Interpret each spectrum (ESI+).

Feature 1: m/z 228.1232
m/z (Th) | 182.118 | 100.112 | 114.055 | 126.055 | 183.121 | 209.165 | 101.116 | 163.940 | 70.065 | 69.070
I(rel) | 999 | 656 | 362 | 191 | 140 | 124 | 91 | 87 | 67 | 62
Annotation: Ion C11H18NO4+, likely [M+H]+ of C11H17NO4; structure open. Likely class: Carboxylic acids and derivatives. Confidence 0.92. RT 183 s.
Assigned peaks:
m/z 182.118 C10H16NO2+ loss of CH2O2
m/z 126.055 C6H8NO2+ loss of C5H10O2
m/z 114.055 C5H8NO2+ loss of C6H10O2
m/z 100.112 C6H14N+ loss of C5H4O4
m/z 70.065 C4H8N+ loss of C7H10O4
m/z 69.070 C5H9+ loss of C6H9NO4
Structure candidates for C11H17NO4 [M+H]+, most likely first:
2-(2,6-dioxopiperidin-1-yl)-4-methylpentanoic acid, CC(C)CC(C(=O)O)N1C(=O)CCCC1=O (0.14)
2-(2,6-dioxopiperidin-1-yl)-3-methylpentanoic acid, CCC(C)C(C(=O)O)N1C(=O)CCCC1=O (0.14)
2-(2,6-dioxopiperidin-1-yl)hexanoic acid, CCCCC(C(=O)O)N1C(=O)CCCC1=O (0.08)
something else (0.64)

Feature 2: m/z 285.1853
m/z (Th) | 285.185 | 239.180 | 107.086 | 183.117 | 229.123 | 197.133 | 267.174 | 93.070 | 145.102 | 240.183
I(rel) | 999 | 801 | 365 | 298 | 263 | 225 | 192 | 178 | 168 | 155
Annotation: The ion is C19H25O2+. Confidence 1.00. RT 187 s.
Assigned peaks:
m/z 285.185 precursor
m/z 267.174 C19H23O+ loss of H2O
m/z 239.180 C18H23+ loss of CH2O2
m/z 229.123 C15H17O2+ loss of C4H8
m/z 197.133 C15H17+ loss of C4H8O2
m/z 183.117 C14H15+ loss of C5H10O2
m/z 145.102 C11H13+ loss of C8H12O2
m/z 107.086 C8H11+ loss of C11H14O2
m/z 93.070 C7H9+ loss of C12H16O2

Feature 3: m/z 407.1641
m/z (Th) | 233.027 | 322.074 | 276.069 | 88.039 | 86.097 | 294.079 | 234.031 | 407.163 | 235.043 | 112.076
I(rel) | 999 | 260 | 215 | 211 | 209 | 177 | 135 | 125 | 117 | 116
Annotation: Ion C20H27N2O5S+, likely [M+H]+ of C20H26N2O5S; structure open. Likely class: Carboxylic acids and derivatives. Confidence 0.94. RT 188 s.
Assigned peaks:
m/z 407.163 precursor
m/z 322.074 C15H16NO5S+ loss of C5H11N
m/z 294.079 C14H16NO4S+ loss of C6H11NO
m/z 276.069 C14H14NO3S+ loss of C6H13NO2
m/z 235.043 C12H11O3S+ loss of C8H16N2O2
m/z 233.027 C12H9O3S+ loss of C8H18N2O2
m/z 112.076 C6H10NO+
m/z 88.039 C3H6NO2+
m/z 86.097 C5H12N+

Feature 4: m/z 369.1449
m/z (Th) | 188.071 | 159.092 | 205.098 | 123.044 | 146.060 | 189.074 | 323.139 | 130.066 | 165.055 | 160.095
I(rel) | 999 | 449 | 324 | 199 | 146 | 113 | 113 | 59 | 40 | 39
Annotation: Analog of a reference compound (O=C(CCc1ccccc1)NC(Cc1c[nH]c2ccccc12)C(=O)O); mass difference +31.9898, +O2. Likely C20H20N2O5, observed as [M+H]+. Reads as two more oxygens. The link is tentative. RT 195 s.
Assigned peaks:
m/z 323.139 C19H19N2O3+ loss of CH2O2
m/z 205.098 C11H13N2O2+ loss of C9H8O3
m/z 188.071 C11H10NO2+ loss of C9H11NO3
m/z 165.055 C9H9O3+
m/z 159.092 C10H11N2+
m/z 146.060 C9H8NO+
m/z 130.066 C9H8N+
m/z 123.044 C7H7O2+

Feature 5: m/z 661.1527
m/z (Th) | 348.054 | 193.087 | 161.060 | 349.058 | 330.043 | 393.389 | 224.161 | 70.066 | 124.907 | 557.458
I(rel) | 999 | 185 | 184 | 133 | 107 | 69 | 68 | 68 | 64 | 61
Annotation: No annotation. RT 197 s.

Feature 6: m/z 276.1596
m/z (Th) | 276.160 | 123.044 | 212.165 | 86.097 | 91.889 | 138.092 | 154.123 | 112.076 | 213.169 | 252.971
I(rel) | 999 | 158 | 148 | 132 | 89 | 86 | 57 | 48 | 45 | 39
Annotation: Ion C16H22NO3+, likely [M+H]+ of C16H21NO3; structure open. Confidence 0.94. RT 213 s.
Assigned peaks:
m/z 276.160 precursor
m/z 154.123 C9H16NO+ loss of C7H6O2
m/z 138.092 C8H12NO+ loss of C8H10O2
m/z 123.044 C7H7O2+ loss of C9H15NO
m/z 112.076 C6H10NO+ loss of C10H12O2
m/z 86.097 C5H12N+ loss of C11H10O3
Structure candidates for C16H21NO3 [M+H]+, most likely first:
O=C(C=CCCc1ccc(O)c(O)c1)N1CCCCC1 (in silico) (0.21)
something else (0.79)

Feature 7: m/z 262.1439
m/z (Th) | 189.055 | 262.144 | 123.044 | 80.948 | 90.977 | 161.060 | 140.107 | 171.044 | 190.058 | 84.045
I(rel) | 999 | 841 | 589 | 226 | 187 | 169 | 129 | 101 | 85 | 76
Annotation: Ion C15H20NO3+, likely [M+H]+ of C15H19NO3; structure open. Likely class: Phenols. Confidence 0.97. RT 213 s.
Assigned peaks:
m/z 262.144 precursor
m/z 189.055 C11H9O3+ loss of C4H11N
m/z 161.060 C10H9O2+ loss of C5H11NO
m/z 140.107 C8H14NO+ loss of C7H6O2
m/z 123.044 C7H7O2+ loss of C8H13NO
m/z 84.045 C4H6NO+ loss of C11H14O2
Structure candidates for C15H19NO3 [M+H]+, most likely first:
CC(C)CNC(=O)C=CC=Cc1ccc(O)c(O)c1 (in silico) (0.20)
something else (0.80)

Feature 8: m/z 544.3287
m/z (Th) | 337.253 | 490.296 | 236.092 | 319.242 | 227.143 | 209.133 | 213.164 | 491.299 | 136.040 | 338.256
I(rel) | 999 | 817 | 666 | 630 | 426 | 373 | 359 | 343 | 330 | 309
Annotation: Ion C31H46NO7+, likely [M+H]+ of C31H45NO7; structure open. Likely class: Steroids and steroid derivatives. Confidence 0.92. RT 239 s.
Assigned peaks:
m/z 490.296 C31H40NO4+ loss of 3 H2O
m/z 337.253 C24H33O+
m/z 319.242 C24H31+
m/z 236.092 C12H14NO4+
m/z 227.143 C16H19O+
m/z 213.164 C16H21+
m/z 209.133 C16H17+
m/z 136.040 C7H6NO2+
Structure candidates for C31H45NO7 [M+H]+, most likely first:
CC(CCC(=O)Nc1ccc(O)c(C(=O)O)c1)C1CCC2C3C(O)CC4CC(O)CCC4(C)C3CC(O)C12C (in silico) (0.17)
something else (0.83)

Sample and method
Species: Homo sapiens
Acquired on: Q Exactive
Preparation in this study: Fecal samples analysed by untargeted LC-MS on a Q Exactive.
Clinical group: inflammatory bowel disease
Material: feces
Title: IBD Stool Samples Metabolomics
Tags: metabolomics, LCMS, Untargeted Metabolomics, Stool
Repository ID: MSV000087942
